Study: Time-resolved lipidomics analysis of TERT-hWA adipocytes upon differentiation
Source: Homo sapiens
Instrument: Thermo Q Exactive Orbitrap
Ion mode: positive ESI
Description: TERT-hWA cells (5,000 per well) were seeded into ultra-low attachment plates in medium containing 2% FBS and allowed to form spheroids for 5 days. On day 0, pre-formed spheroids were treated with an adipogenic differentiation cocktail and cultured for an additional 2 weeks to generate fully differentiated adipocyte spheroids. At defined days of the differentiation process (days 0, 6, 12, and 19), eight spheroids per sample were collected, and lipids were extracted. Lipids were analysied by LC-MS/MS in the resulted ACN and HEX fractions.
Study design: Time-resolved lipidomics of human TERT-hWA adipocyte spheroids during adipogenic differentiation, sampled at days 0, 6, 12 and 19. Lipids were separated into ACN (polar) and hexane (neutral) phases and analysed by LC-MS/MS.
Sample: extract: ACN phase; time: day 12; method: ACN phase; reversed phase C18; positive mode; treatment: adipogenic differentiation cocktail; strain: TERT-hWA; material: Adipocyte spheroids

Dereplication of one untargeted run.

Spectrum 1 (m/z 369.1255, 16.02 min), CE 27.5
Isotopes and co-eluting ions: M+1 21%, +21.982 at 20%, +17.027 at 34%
HIGH: 327.0787 [C18H16O4P+ (loss of C3H6)] | MID: 164.9209 232.9084 | LOW: 96.9226 369.1269 [C21H22O4P+ precursor]
What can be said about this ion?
Ion C21H22O4P+, likely [M+H]+ of C21H21O4P; structure open. Class: Organic phosphoric acids and derivatives. Confidence 0.97.
Structure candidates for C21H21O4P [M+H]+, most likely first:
  2-Isopropylphenyl diphenyl phosphate, CC(C)c1ccccc1OP(=O)(Oc1ccccc1)Oc1ccccc1, p=0.24
  diphenyl (4-propan-2-ylphenyl) phosphate, CC(C)c1ccc(OP(=O)(Oc2ccccc2)Oc2ccccc2)cc1, p=0.07
  other, p=0.69

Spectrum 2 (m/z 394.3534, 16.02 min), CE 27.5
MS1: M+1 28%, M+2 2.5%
HIGH: 89.0604 133.0863 195.1232 [C8H19O5+] | MID: 57.0708 [C4H9+] 71.0865 [C5H11+] 85.1019 [C6H13+] 97.0061 97.0095 107.0709 [C4H11O3+] 149.1175 [C7H17O3+] 150.0273 151.0969 [C6H15O4+] 177.1127 377.2627 | LOW: 54.0131 85.0654 [C5H9O+] 106.0220 149.0240 269.2208 358.3640
Identity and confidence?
Ion C21H48NO5+, likely [M+NH4]+ of C21H44O5; structure open. Class: Organooxygen compounds. Confidence 0.96.
Structure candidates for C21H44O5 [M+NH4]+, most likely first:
  2-[2-[2-(2-tridecoxyethoxy)ethoxy]ethoxy]ethanol, CCCCCCCCCCCCCOCCOCCOCCOCCO, p=0.13
  2-[2-[2-(2-tridecan-7-yloxyethoxy)ethoxy]ethoxy]ethanol, CCCCCCC(CCCCCC)OCCOCCOCCOCCO, p=0.06
  CCCCCCCCCCCC(C)OCCOCCOCCOCCO (in silico), p=0.04
  other, p=0.77

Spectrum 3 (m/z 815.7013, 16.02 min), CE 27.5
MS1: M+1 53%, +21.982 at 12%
HIGH: 184.0738 [C5H15NO4P+] | LOW: 86.0972 [C5H12N+]
Best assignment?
SM 42:1;O2, C47H95N2O6P, [M+H]+; sphingomyelin by its class-specific fragments. Sum composition; the individual chains are not resolved.
